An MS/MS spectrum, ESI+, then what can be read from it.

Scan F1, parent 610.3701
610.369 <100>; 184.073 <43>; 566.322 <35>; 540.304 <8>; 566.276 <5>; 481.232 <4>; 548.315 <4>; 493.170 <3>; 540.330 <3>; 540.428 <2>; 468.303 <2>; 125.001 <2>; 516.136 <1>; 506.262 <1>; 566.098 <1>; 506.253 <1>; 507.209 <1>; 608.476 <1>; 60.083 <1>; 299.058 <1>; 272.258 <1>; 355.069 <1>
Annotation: Composition C29H57NO10P+; not identified further. Likely class: Glycerophospholipids. Confidence 0.91. Observed at 1.1 min.
Peak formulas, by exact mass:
184.073 = C5H15NO4P+
540.330 = C25H51NO9P+
610.369 = precursor

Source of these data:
Species: Mus musculus
Time: 10 months
Material: plasma
Treatment: maternal control diet, no BPA
Study: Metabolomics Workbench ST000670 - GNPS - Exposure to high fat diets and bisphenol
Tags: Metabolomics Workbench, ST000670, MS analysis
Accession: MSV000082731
